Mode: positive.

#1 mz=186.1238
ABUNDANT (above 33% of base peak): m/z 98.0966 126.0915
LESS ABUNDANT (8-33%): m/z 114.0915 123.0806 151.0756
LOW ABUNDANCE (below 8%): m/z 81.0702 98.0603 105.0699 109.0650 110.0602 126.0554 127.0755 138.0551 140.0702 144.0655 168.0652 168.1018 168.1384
Ion C8H16N3O2+, likely [M+H]+ of C8H15N3O2; structure open. (p = 0.91). Elutes at 156 s.

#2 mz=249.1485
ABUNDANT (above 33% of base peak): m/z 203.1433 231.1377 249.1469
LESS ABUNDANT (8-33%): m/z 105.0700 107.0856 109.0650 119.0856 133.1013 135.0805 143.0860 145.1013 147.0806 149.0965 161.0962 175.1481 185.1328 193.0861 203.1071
C15H20O3, [M+H]+: Terrecyclic Acid or an isomer (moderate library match). C=C1C(=O)CC2C3CCC(C(=O)O)C12CC3(C)C The isomer Damsin (C=C1C(=O)OC2C1CCC(C)C1CCC(=O)C12C) fits about as well. Elutes at 333 s.

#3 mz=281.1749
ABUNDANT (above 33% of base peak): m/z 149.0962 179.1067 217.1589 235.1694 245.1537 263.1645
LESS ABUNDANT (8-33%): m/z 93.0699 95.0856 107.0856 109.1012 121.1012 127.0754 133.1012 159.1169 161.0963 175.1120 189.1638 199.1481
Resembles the [M+H-H2O]+ spectrum of artemisinin (CC1CCC2C(C)C(=O)OC3OC4(C)CCC1C32OO4, m/z 265.1434); the precursor differs by +CH4. Ion formula C16H25O4+. Treat the relationship as a lead only. Elutes at 383 s.

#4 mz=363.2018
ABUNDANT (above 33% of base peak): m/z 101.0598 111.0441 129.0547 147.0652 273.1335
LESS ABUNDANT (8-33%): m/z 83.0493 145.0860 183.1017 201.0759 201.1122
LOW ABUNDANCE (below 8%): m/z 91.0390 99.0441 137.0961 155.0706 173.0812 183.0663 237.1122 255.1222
Ion C17H31O8+, likely [M+H]+ of C17H30O8; structure open. (p = 0.83). Elutes at 391 s.

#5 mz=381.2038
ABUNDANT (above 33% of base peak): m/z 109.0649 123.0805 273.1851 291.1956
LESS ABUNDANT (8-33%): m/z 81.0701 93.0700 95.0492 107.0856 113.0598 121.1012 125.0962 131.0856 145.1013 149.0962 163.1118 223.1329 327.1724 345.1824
Ion formula C22H30NaO4+; adduct and structure open. This ion alone may not settle the call. (p = 0.91). Elutes at 404 s.

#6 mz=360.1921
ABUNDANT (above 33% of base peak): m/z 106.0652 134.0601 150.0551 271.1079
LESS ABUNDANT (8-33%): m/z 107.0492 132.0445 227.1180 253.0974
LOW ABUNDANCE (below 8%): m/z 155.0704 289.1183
Tentative composition C19H26N3O4+. (p = 0.62). Elutes at 426 s.
Ranked candidates for C19H22N2O4 [M+NH4]+: CC(C)(CO)OC(=O)Nc1ccc(Cc2ccc(NC=O)cc2)cc1 (in silico): 12%; something else: 88%

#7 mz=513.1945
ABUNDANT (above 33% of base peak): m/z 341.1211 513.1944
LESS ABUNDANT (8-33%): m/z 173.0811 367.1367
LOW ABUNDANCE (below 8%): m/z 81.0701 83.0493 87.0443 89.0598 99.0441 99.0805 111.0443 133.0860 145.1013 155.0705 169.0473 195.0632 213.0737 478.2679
Ion C22H34NaO12+, likely [M+Na]+ of C22H34O12; structure open. (p = 0.91). Elutes at 440 s.
Ranked candidates for C22H34O12 [M+Na]+: O=C(O)CCCCC(=O)OCCOC(=O)CCCCC(=O)OCCOC(=O)CCCCC(=O)O (in silico): 13%; something else: 87%

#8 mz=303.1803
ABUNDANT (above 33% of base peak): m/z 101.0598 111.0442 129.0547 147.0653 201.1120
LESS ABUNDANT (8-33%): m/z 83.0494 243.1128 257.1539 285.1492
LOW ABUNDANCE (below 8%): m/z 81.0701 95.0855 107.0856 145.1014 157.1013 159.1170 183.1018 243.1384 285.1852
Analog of dibutyladipate (CCCCOC(=O)CCCCC(=O)OCCCC); mass difference +43.9898, +CO2. Ion C15H27O6+, neutral C15H26O6. Treat the relationship as a lead only. Elutes at 443 s.

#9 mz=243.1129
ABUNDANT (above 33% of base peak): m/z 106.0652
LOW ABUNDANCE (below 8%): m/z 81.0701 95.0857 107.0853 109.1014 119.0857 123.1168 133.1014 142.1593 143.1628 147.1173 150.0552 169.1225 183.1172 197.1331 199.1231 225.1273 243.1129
Ion C14H15N2O2+, likely [M+H]+ of C14H14N2O2; structure open. (p = 1.00). Elutes at 469 s.

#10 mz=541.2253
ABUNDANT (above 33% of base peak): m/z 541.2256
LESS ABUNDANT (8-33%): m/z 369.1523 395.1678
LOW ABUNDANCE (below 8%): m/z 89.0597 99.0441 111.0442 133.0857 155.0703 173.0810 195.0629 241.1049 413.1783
Ion C24H38NaO12+, likely [M+Na]+ of C24H38O12; structure open. (p = 1.00). Elutes at 488 s.
Ranked candidates for C24H38O12 [M+Na]+: O=C(O)CCCCC(=O)OCCOC(=O)CCCCCCC(=O)OCCOC(=O)CCCCC(=O)O (in silico): 15%; something else: 85%

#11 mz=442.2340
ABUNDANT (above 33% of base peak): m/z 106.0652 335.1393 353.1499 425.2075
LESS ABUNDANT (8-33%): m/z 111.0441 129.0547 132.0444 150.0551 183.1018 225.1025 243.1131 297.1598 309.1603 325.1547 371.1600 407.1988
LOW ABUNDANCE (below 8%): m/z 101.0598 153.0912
Ion formula C24H32N3O5+; adduct and structure open. (p = 1.00). Elutes at 496 s.

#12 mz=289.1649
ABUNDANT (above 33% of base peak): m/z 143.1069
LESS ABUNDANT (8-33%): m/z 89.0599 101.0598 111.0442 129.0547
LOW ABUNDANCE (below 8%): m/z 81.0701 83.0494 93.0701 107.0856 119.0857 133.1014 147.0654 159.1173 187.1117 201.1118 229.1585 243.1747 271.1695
Ion C14H25O6+, likely [M+H]+ of C14H24O6; structure open. (p = 0.91). Elutes at 498 s.

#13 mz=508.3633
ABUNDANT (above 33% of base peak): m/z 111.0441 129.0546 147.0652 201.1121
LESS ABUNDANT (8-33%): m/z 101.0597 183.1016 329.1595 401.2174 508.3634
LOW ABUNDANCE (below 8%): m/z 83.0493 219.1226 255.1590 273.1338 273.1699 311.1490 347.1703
Level 4: C29H50NO6+. Elutes at 499 s.

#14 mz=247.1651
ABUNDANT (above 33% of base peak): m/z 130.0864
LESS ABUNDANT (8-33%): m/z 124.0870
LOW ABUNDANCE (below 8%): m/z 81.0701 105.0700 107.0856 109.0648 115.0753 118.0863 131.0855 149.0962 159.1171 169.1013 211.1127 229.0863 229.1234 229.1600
Ion formula C11H23N2O4+; adduct and structure open. (p = 0.98). Elutes at 525 s.

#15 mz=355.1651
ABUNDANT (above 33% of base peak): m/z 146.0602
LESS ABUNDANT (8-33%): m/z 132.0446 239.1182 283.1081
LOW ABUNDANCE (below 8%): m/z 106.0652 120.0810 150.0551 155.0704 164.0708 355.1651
Tentative composition C20H23N2O4+. (p = 0.69). Elutes at 529 s.

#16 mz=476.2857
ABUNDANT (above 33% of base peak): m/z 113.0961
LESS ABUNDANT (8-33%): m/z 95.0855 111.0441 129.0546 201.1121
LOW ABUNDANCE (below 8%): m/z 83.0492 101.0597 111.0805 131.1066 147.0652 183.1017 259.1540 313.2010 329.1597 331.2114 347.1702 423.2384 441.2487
Ion C23H42NO9+, likely [M+NH4]+ of C23H38O9; structure open. (p = 0.77). Elutes at 550 s.

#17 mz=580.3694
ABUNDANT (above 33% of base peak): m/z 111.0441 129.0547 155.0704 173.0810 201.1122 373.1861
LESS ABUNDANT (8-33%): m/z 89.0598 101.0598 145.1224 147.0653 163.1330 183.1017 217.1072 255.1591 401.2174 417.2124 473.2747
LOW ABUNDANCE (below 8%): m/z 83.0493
Ion C28H54NO11+, likely [M+NH4]+ of C28H50O11; structure open. (p = 0.99). Elutes at 599 s.

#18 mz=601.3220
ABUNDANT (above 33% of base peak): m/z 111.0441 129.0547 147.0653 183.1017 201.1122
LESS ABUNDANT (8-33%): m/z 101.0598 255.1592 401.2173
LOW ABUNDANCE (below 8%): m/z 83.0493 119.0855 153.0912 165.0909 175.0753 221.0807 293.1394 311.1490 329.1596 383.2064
Ion formula C30H49O12+; adduct and structure open. (p = 1.00). Elutes at 619 s.

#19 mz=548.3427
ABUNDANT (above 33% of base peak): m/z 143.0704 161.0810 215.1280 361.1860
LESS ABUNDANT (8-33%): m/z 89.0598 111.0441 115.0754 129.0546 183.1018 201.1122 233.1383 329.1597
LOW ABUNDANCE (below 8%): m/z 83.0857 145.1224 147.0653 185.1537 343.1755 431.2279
Ion C27H50NO10+, likely [M+NH4]+ of C27H46O10; structure open. (p = 0.99). Elutes at 630 s.

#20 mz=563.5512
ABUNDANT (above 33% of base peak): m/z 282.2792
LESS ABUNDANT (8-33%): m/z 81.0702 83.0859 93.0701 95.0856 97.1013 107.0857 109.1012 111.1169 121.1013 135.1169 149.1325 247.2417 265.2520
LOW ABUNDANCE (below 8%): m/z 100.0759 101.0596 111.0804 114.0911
Ion formula C36H71N2O2+; adduct and structure open. (p = 1.00). Elutes at 678 s.

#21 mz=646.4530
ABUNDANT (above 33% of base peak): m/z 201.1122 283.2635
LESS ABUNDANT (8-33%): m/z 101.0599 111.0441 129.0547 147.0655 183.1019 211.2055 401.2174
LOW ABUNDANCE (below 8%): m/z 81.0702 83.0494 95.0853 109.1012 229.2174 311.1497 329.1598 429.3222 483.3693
Ion C34H64NO10+, likely [M+NH4]+ of C34H60O10; structure open. (p = 0.99). Elutes at 693 s.

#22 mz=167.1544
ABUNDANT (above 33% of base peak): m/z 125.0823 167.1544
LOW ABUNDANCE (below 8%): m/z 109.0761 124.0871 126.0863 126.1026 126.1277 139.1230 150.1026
No confident match or formula. Elutes at 705 s.

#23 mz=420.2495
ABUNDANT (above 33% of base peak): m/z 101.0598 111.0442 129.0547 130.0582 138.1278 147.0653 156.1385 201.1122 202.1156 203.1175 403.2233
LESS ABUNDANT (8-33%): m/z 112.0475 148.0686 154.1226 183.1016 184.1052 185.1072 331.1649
Level 4: C22H34N3O5+. Elutes at 709 s.

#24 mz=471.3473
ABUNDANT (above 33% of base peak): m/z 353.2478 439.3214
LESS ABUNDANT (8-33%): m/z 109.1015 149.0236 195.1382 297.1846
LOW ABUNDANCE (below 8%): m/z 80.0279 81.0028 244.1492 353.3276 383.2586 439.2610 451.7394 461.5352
Ion formula C30H47O4+; adduct and structure open. (p = 1.00). Elutes at 718 s.

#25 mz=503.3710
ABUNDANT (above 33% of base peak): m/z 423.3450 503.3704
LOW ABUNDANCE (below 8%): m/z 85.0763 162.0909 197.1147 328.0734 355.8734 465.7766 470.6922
Ion C29H52NaO5+, likely [M+Na]+ of C29H52O5; structure open. This ion alone may not settle the call. (p = 0.92). Elutes at 726 s.

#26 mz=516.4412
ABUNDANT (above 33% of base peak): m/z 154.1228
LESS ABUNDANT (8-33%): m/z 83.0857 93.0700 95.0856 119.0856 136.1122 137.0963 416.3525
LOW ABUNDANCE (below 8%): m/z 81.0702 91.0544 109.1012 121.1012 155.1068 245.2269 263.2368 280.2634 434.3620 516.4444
Ion formula C33H58NO3+; adduct and structure open. (p = 0.97). Elutes at 747 s.

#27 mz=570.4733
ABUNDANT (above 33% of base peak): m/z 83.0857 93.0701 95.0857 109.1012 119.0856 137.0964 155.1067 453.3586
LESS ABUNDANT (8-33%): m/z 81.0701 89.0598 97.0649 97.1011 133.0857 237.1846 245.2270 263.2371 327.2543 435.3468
Ion C33H64NO6+, likely [M+NH4]+ of C33H60O6; structure open. (p = 0.97). Elutes at 756 s.

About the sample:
Source given for the study: environmental samples
Acquired on: Q Exactive
Preparation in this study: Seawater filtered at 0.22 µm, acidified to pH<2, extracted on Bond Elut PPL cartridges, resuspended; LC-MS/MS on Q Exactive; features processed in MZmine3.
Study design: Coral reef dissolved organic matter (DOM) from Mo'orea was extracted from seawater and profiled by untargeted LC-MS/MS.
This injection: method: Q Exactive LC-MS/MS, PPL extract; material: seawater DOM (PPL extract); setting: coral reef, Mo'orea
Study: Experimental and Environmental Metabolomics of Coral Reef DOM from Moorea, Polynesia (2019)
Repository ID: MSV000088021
